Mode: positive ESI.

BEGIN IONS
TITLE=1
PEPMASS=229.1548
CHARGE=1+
69.0703 63 C5H9+
70.0655 124 C4H8N+
86.0966 642 C5H12N+
99.0553 53 C4H7N2O+
115.0503 369 C4H7N2O2+
116.0706 999 C5H10NO2+
138.0914 119 C8H12NO+ (loss of C3H9NO2)
155.1180 610 C8H15N2O+ (loss of C3H6O2)
183.1129 609 C9H15N2O2+ (loss of C2H6O)
229.1553 112 C11H21N2O3+ precursor
END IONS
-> Likely formula C11H20N2O3 ([M+H]+, ion C11H21N2O3+). Confidence 0.90. Retention 1.1 min.

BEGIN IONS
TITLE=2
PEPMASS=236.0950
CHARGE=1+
55.0548 250 C4H7+
84.0445 251 C4H6NO+
88.0394 225 C3H6NO2+
105.0005 320 C3H5O2S+
115.0754 223 C6H11O2+
122.0270 311 C3H8NO2S+
130.0500 999 C5H8NO3+
131.0526 870 C6H11OS+
177.0581 668 C7H13O3S+ (loss of C2H5NO)
194.0845 208 C7H16NO3S+ (loss of C2H2O)
END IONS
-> Likely formula C9H17NO4S ([M+H]+, ion C9H18NO4S+). Likely class: Carboxylic acids and derivatives. Confidence 1.00. Retention 1.2 min.
Candidates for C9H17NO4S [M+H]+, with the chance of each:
  2-acetamido-3-(4-hydroxybutan-2-ylsulfanyl)propanoic acid, CC(=O)NC(CSC(C)CCO)C(=O)O, p=12%
  CC(=O)NC(CSCC(C)CO)C(=O)O, p=5%
  none of these, p=83%

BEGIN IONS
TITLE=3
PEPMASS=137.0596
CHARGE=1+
56.9653 117
67.0546 114 C5H7+ (loss of C3H2O2)
79.0544 152 C6H7+ (loss of C2H2O2)
81.0700 508 C6H9+ (loss of C2O2)
91.0543 999 C7H7+ (loss of CH2O2)
92.0575 135
109.0648 523 C7H9O+ (loss of CO)
119.0492 133 C8H7O+ (loss of H2O)
120.0445 139
137.0597 623 C8H9O2+ precursor
END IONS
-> Composition C8H9O2+; not identified further. Confidence 1.00. Retention 1.2 min.

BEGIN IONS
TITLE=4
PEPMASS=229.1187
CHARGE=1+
69.0702 91 C5H9+
70.0290 81 C3H4NO+
70.0654 104 C4H8N+
86.0965 586 C5H12N+
99.0553 86 C4H7N2O+
115.0502 594 C4H7N2O2+
116.0706 842 C5H10NO2+
138.0913 198 C8H12NO+ (loss of C2H5NO3)
155.1179 997 C8H15N2O+ (loss of C2H2O3)
183.1128 999 C9H15N2O2+ (loss of CH2O2)
END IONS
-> Composition C10H17N2O4+; not identified further. Likely class: Carboxylic acids and derivatives. Confidence 1.00. Retention 1.2 min.

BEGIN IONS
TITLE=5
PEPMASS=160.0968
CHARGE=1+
57.0704 871 C4H9+
72.0811 63 C4H10N+ (loss of C3H4O3)
76.0396 999 C2H6NO2+ (loss of C5H8O)
85.0649 557 C5H9O+ (loss of C2H5NO2)
100.0757 81 C5H10NO+ (loss of C2H4O2)
113.9637 133
114.0914 28
118.0651 59
131.9743 67
132.0808 67
END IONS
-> Likely formula C7H13NO3 ([M+H]+, ion C7H14NO3+). Confidence 0.99. Retention 1.2 min.
Candidates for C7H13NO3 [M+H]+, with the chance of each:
  Gly-C5:0, CCCCC(=O)NCC(=O)O, p=18%
  Isovalerylglycine, CC(C)CC(=O)NCC(=O)O, p=8%
  none of these, p=74%

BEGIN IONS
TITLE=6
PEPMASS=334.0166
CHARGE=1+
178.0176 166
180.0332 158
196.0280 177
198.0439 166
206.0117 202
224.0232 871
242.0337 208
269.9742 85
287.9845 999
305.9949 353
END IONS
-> Not annotated. Retention 1.2 min.

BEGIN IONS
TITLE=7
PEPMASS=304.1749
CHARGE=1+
60.0813 223 C3H10N+
85.0286 732 C4H5O2+
86.0966 75 C5H12N+
115.0755 95 C6H11O2+
125.0598 482 C7H9O2+
143.0704 458 C7H11O3+
161.0810 192 C7H13O4+
227.0916 193 C11H15O5+ (loss of C3H11NO)
245.1020 196 C11H17O6+ (loss of C3H9N)
304.1749 999 C14H26NO6+ precursor
END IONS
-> CAR 7:1;O2, C14H25NO6, [M+H]+; acylcarnitine by its class-specific fragments. Retention 1.3 min.

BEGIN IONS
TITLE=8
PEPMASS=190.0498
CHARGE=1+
72.0811 306
129.0546 43
137.0598 65
144.1020 343
146.0602 33
150.0074 26
162.0551 999 C9H8NO2+ (loss of CO)
163.0587 36
173.0810 64
190.0499 835 C10H8NO3+ precursor
END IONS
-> Likely formula C10H7NO3 ([M+H]+, ion C10H8NO3+). Confidence 0.95. Retention 1.3 min.
Candidates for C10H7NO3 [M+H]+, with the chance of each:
  Kynurenic acid, O=C(O)c1cc(=O)c2ccccc2[nH]1, p=30%
  8-hydroxy-2-quinolinecarboxylic acid, O=C(O)c1ccc2cccc(O)c2n1, p=5%
  none of these, p=65%

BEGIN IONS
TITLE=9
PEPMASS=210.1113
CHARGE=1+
69.0702 70 C5H9+
96.0444 473 C5H6NO+
105.0335 287 C7H5O+
125.0599 63 C7H9O2+ (loss of C4H7NO)
125.0710 150
131.0493 53 C9H7O+ (loss of C2H9NO2)
135.0441 999 C8H7O2+ (loss of C3H9NO)
149.0598 129 C9H9O2+ (loss of C2H7NO)
192.1001 73
210.1119 832 C11H16NO3+ precursor
END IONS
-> Composition C11H16NO3+; not identified further. Confidence 0.99. Retention 1.3 min.

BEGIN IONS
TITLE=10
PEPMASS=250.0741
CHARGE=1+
76.0218 533 C2H6NS+
118.0321 543 C4H8NOS+
122.0270 999 C3H8NO2S+
132.0444 724 C8H6NO+
144.0478 519 C6H10NOS+
146.0271 394 C5H8NO2S+
162.0585 279 C6H12NO2S+ (loss of C3H4O3)
164.0377 551 C5H10NO3S+ (loss of C4H6O2)
191.0374 320 C7H11O4S+ (loss of C2H5NO)
204.0690 433 C8H14NO3S+ (loss of CH2O2)
END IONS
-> Likely formula C9H15NO5S ([M+H]+, ion C9H16NO5S+). Likely class: Carboxylic acids and derivatives. Confidence 1.00. Retention 1.3 min.
Candidates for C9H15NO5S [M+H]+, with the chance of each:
  3-[(2R)-2-acetamido-2-carboxyethyl]sulfanylbutanoic acid, CC(=O)NC(CSC(C)CC(=O)O)C(=O)O, p=35%
  CC(=O)NC(CSCC(C)C(=O)O)C(=O)O, p=11%
  none of these, p=54%

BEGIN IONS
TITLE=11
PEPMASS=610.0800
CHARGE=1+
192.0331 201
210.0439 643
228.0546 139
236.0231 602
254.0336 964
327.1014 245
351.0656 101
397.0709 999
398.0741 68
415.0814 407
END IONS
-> Not annotated. Retention 1.3 min.

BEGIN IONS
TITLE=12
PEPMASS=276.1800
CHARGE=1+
60.0813 133 C3H10N+
85.0286 999 C4H5O2+
103.0390 117 C4H7O3+
128.0707 157 C6H10NO2+
145.0497 106 C6H9O4+
210.0439 205
217.1074 91 C10H17O5+ (loss of C3H9N)
236.0231 140
254.0337 261
276.1803 756 C13H26NO5+ precursor
END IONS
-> Fragments are those of a acylcarnitine. Mass fits CAR 6:0;O, C13H25NO5, as [M+H]+. Retention 1.3 min.

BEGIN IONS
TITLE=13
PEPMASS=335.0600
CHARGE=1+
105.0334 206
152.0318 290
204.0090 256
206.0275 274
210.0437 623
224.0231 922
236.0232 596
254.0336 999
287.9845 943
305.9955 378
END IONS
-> Unknown. Retention 1.4 min.

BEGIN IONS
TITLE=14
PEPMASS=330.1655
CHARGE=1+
60.0449 309 C2H6NO+
84.0445 196 C4H6NO+
86.0965 531 C5H12N+
88.0393 90 C3H6NO2+
106.0499 999 C3H8NO3+
154.0860 85 C8H12NO2+
155.1179 191 C8H15N2O+
183.1128 221 C9H15N2O2+
197.1285 541 C10H17N2O2+
312.1546 124 C14H22N3O5+ (loss of H2O)
END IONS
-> Composition C14H24N3O6+; not identified further. Likely class: Carboxylic acids and derivatives. Confidence 1.00. Retention 1.4 min.
Candidates, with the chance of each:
  Glu-Leu-Ser, CC(C)CC(NC(=O)C(N)CCC(=O)O)C(=O)NC(CO)C(=O)O as [M+H-H2O]+, p=12%
  CC(C)CC(NC(=O)C1CCC(=O)N1)C(=O)NC(CO)C(=O)O as [M+H]+ (in silico), p=7%
  Glu-Ile-Ser, CCC(C)C(NC(=O)C(N)CCC(=O)O)C(=O)NC(CO)C(=O)O as [M+H-H2O]+, p=4%
  none of these, p=77%

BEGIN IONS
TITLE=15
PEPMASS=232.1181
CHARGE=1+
85.0285 157 C4H5O2+
137.0597 53 C8H9O2+ (loss of C2H9NO3)
144.0478 60
151.0755 39
154.0863 999 C8H12NO2+ (loss of C2H6O3)
155.0899 40
172.0969 381 C8H14NO3+ (loss of C2H4O2)
184.1333 92
196.1332 101
214.1437 85
END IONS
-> Composition C10H18NO5+; not identified further. Confidence 0.99. Retention 1.4 min.

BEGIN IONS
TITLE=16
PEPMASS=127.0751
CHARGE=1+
67.0546 195 C5H7+ (loss of C2H4O2)
71.0495 112 C4H7O+ (loss of C3H4O)
79.0544 155 C6H7+ (loss of CH4O2)
81.0337 180 C5H5O+ (loss of C2H6O)
81.0701 999 C6H9+ (loss of CH2O2)
82.0654 114
85.0649 753 C5H9O+ (loss of C2H2O)
99.0441 288 C5H7O2+ (loss of C2H4)
109.0648 192 C7H9O+ (loss of H2O)
127.0754 219 C7H11O2+ precursor
END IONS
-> Composition C7H11O2+; not identified further. Confidence 1.00. Retention 1.4 min.

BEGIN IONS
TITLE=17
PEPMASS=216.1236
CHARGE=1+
62.0605 344 C2H8NO+
86.0965 214 C5H12N+
95.0855 239 C7H11+
105.0335 160 C7H5O+
109.0648 492 C7H9O+
128.1070 239 C7H14NO+ (loss of C3H4O3)
137.0597 908 C8H9O2+ (loss of C2H9NO2)
170.1177 163 C9H16NO2+ (loss of CH2O2)
180.1018 372 C10H14NO2+ (loss of 2 H2O)
198.1125 999 C10H16NO3+ (loss of H2O)
END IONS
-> Composition C10H18NO4+; not identified further. Confidence 1.00. Retention 1.4 min.

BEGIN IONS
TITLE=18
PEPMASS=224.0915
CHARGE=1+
60.0449 344 C2H6NO+
88.0394 275 C3H6NO2+
91.0543 707 C7H7+
105.0336 53 C7H5O+
106.0499 999 C3H8NO3+
113.0598 56 C6H9O2+
131.0493 38
149.0599 196 C9H9O2+ (loss of C2H5NO2)
206.0814 63 C11H12NO3+ (loss of H2O)
224.0920 43 C11H14NO4+ precursor
END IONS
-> Likely formula C11H13NO4 ([M+H]+, ion C11H14NO4+). Confidence 0.97. Retention 1.5 min.
Candidates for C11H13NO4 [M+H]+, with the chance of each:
  phenylacetylserine, O=C(Cc1ccccc1)NC(CO)C(=O)O, p=22%
  none of these, p=78%

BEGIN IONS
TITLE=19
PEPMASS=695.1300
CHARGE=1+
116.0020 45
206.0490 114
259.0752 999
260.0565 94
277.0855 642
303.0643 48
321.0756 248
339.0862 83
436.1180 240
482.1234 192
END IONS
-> No annotation. Retention 1.5 min.

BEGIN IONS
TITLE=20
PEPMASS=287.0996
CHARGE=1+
85.0649 23
86.0966 19
123.0529 143 C4H8N2NaO+
151.0480 69 C5H8N2NaO2+
152.0319 70 C5H7NNaO3+
159.0419 18
169.0585 62 C5H10N2NaO3+
242.0788 34
270.0734 194 C13H13NNaO4+ (loss of NH3)
287.0999 999 C13H16N2NaO4+ precursor
END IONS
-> Tentative: Phenylacetylglutamine (C13H16N2O4, [M+Na]+), O=C(O)C(CCC(N)=O)NC(=O)Cc1ccccc1, or a close isomer. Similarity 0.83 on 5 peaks. Retention 1.5 min.

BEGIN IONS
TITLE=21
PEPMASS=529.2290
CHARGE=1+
84.0445 122 C4H6NO+
91.0542 83 C7H7+
101.0709 31
129.0658 159 C5H9N2O2+
130.0499 999 C5H8NO3+
136.0757 152 C8H10NO+
147.0764 130 C5H11N2O3+
247.1075 51 C13H15N2O3+
248.0915 87 C13H14NO4+
265.1179 259 C13H17N2O4+
END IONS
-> Composition C26H33N4O8+; not identified further. Likely class: Carboxylic acids and derivatives. Confidence 1.00. Retention 1.6 min.
Candidates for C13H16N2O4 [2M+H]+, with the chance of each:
  Phenylacetylglutamine, NC(=O)CCC(NC(=O)Cc1ccccc1)C(=O)O, p=30%
  none of these, p=70%

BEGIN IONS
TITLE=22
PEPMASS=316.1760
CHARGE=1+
60.0813 151 C3H10N+
81.0700 94 C6H9+
85.0285 999 C4H5O2+
109.0648 174 C7H9O+
137.0598 473 C8H9O2+
155.0703 234 C8H11O3+
173.0809 135 C8H13O4+
216.1232 108 C10H18NO4+
257.1017 127 C12H17O6+ (loss of C3H9N)
316.1755 691 C15H26NO6+ precursor
END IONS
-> Lipid: CAR 8:2;O2 (C15H25NO6, [M+H]+). Retention 1.6 min.

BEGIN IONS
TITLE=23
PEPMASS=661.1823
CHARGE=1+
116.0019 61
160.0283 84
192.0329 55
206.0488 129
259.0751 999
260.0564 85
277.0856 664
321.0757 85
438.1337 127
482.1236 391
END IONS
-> No annotation. Retention 1.6 min.

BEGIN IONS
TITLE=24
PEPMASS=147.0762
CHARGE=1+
84.0445 999 C4H6NO+ (loss of CH5NO2)
87.0442 33
91.0543 24
101.0710 63 C4H9N2O+ (loss of CH2O2)
102.0550 37 C4H8NO2+ (loss of CH3NO)
105.0336 29
119.0492 35
123.9645 31
130.0499 815 C5H8NO3+ (loss of NH3)
147.0772 56 C5H11N2O3+ precursor
END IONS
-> Putatively Glutamine (C5H10N2O3, [M+H]+): N=C(O)CCC(N)C(=O)O. Belongs to Organic acids and derivatives / Carboxylic acids and derivatives. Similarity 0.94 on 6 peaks. Retention 1.6 min.

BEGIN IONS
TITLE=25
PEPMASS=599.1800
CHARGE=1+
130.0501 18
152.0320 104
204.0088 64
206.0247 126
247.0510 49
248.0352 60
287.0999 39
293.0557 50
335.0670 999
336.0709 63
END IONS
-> Not annotated. Retention 1.6 min.

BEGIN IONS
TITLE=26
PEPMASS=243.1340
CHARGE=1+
69.0702 176 C5H9+
84.0445 242 C4H6NO+
86.0965 96 C5H12N+
114.0914 150 C6H12NO+
129.0659 217 C5H9N2O2+
130.0499 999 C5H8NO3+
147.0765 231 C5H11N2O3+ (loss of C6H8O)
197.1284 95 C10H17N2O2+ (loss of CH2O2)
226.1076 103 C11H16NO4+ (loss of NH3)
243.1342 129 C11H19N2O4+ precursor
END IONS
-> Likely formula C11H18N2O4 ([M+H]+, ion C11H19N2O4+). Likely class: Carboxylic acids and derivatives. Confidence 0.74. Retention 1.7 min.

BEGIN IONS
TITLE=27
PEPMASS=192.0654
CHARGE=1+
69.0702 107
91.0543 298 C7H7+
115.0753 70
146.0601 999 C9H8NO+ (loss of CH2O2)
147.0444 33
147.0634 49
161.0416 82
170.0469 78
175.0788 96
192.0651 69 C10H10NO3+ precursor
END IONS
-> Likely formula C10H9NO3 ([M+H]+, ion C10H10NO3+). Confidence 0.98. Retention 1.7 min.

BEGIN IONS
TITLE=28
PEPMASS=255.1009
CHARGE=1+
95.0492 31
105.0336 660 C7H5O+ benzoyl
136.0757 57
150.0915 41
177.0547 110 C10H9O3+ (piece *C(=O)c1cccc(C(C)C(=O)O)c1)
194.0723 49
208.1078 37
209.0962 999 C15H13O+ (loss of CH2O2)
210.0993 65
255.1005 133 C16H15O3+ precursor
END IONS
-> [M+H]+ of Ketoprofen (C16H14O3); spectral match. CC(C(=O)O)c1cccc(C(=O)c2ccccc2)c1. Class: Benzene and substituted derivatives. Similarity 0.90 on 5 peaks. Retention 1.7 min.

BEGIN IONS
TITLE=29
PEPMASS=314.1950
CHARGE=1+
60.0813 198 C3H10N+
85.0285 999 C4H5O2+
93.0699 209 C7H9+
135.0805 139 C9H11O+
153.0911 177 C9H13O2+
166.0322 89
208.0428 212
209.0460 99
237.1122 117 C13H17O4+ (loss of C3H11NO)
314.1960 859 C16H28NO5+ precursor
END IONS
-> [M+H]+ of CAR 9:2;O, C16H27NO5 (rule-based lipid annotation). Retention 1.7 min.

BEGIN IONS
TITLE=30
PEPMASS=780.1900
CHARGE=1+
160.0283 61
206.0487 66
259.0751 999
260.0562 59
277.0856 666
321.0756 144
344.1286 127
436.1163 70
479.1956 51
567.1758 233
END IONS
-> Not annotated. Retention 1.7 min.

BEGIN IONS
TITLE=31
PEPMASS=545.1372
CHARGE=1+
84.0446 162 C4H6NO+
122.0271 137 C3H8NO2S+
130.0500 999 C5H8NO3+
177.0330 145
188.0706 115 C11H10NO2+
199.0713 162 C8H11N2O4+
223.0209 134
289.0307 129
298.0525 104
317.1131 217
END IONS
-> Likely formula C21H28N4O9S2 ([M+H]+, ion C21H29N4O9S2+). Likely class: Carboxylic acids and derivatives. Confidence 0.99. Retention 1.7 min.
Candidates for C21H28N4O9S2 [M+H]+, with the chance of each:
  NC(CSSCC(NC(=O)CCC(NC(=O)Cc1ccccc1)C(=O)O)C(=O)NCC(=O)O)C(=O)O (in silico), p=20%
  none of these, p=80%

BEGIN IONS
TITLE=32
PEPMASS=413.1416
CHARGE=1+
74.0604 16 C3H8NO+
102.0551 12 C4H8NO2+
120.0655 197 C4H10NO3+ (piece *NC(C(=O)O)C(C)O)
136.0618 999 C5H6N5+ protonated adenine
137.0663 15
162.0411 846 C6H4N5O+
163.0451 17
281.0989 834 C10H13N6O4+ (piece *n1cnc2c(NC(=O)NC(C(=O)O)C(C)O)ncnc21)
282.1017 39
END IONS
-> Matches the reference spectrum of N6-Threonylcarbamoyladenosine. Formula C15H20N6O8, ion [M+H]+, structure CC(O)C(NC(=O)Nc1ncnc2c1ncn2C1OC(CO)C(O)C1O)C(=O)O. Class: Nucleosides, nucleotides, and analogues / Purine nucleosides. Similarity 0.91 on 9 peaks. Retention 1.7 min.

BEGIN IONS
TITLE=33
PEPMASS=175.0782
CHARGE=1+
61.0111 195 C2H5S+
69.0702 999 C5H9+
73.0651 158 C4H9O+
86.0965 83
91.0543 58 C7H7+ (loss of CH8O2S)
97.0649 130 C6H9O+ (loss of C2H6OS)
115.0754 135 C6H11O2+ (loss of C2H4S)
130.0652 277
134.0601 113
156.1383 61
END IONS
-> Composition C8H15O2S+; not identified further. Confidence 0.94. Retention 1.7 min.

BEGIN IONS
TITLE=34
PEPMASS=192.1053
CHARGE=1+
61.0111 288 C2H5S+
69.0702 999 C5H9+
73.0651 166 C4H9O+
87.0264 71 C4H7S+
91.0543 207 C7H7+
97.0648 284 C6H9O+ (loss of C2H9NOS)
115.0754 684 C6H11O2+ (loss of C2H7NS)
146.0600 91
161.0416 50
175.0788 934 C8H15O2S+ (loss of NH3)
END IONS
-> Composition C8H18NO2S+; not identified further. Confidence 1.00. Retention 1.8 min.

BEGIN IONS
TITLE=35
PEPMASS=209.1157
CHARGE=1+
95.0492 270 C6H7O+
131.0493 273 C9H7O+ (loss of C3H10O2)
131.0856 287 C10H11+ (loss of C2H6O3)
135.0441 999 C8H7O2+ (loss of C4H10O)
145.1012 323 C11H13+ (loss of CH2O2 + H2O)
149.0599 632 C9H9O2+ (loss of C3H8O)
149.0962 350 C10H13O+ (loss of C2H4O2)
163.1118 261 C11H15O+ (loss of CH2O2)
191.1063 460 C12H15O2+ (loss of H2O)
209.1170 220 C12H17O3+ precursor
END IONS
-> Composition C12H17O3+; not identified further. Confidence 0.91. Retention 1.8 min.

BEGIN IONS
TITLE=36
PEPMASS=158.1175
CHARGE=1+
55.0548 287 C4H7+
56.9653 83
69.0703 194 C5H9+ (loss of C3H7NO2)
83.0493 721 C5H7O+ (loss of C3H9NO)
84.0152 119
97.0649 534 C6H9O+ (loss of C2H7NO)
97.1012 104 C7H13+ (loss of CH3NO2)
125.0026 136
130.0652 84
158.1177 999 C8H16NO2+ precursor
END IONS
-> Composition C8H16NO2+; not identified further. Confidence 0.99. Retention 1.8 min.

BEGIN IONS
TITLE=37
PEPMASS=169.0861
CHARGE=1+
81.0701 327 C6H9+ (loss of C3H4O3)
95.0128 148 C5H3O2+ (loss of C4H10O)
95.0492 128 C6H7O+ (loss of C3H6O2)
95.0856 417 C7H11+ (loss of C2H2O3)
105.0699 228 C8H9+ (loss of CH2O2 + H2O)
109.0649 664 C7H9O+ (loss of C2H4O2)
123.0805 999 C8H11O+ (loss of CH2O2)
141.0911 156 C8H13O2+ (loss of CO)
151.0755 375 C9H11O2+ (loss of H2O)
169.0861 793 C9H13O3+ precursor
END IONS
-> Composition C9H13O3+; not identified further. Confidence 1.00. Retention 1.8 min.

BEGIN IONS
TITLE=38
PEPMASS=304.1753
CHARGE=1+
60.0812 130 C3H10N+
85.0285 999 C4H5O2+
101.0234 73 C4H5O3+
103.0390 69 C4H7O3+
119.0340 35
144.1019 45 C7H14NO2+
172.0427 65
203.0549 252 C8H11O6+
215.0852 31
304.1750 560 C14H26NO6+ precursor
END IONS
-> Fragments are those of a acylcarnitine. Mass fits CAR 7:1;O2, C14H25NO6, as [M+H]+. Only the carbons, unsaturation and extra oxygens of the chain are known. Retention 1.8 min.

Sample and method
Species: Homo sapiens
Mass spectrometer: Q Exactive
Clinical group: healthy
Extract: methanol
Method: C18 positive ESI, Q Exactive
Material: urine
Data set: Amerindians UrbanizationGradient
Keywords: feces, urine, skin, urban
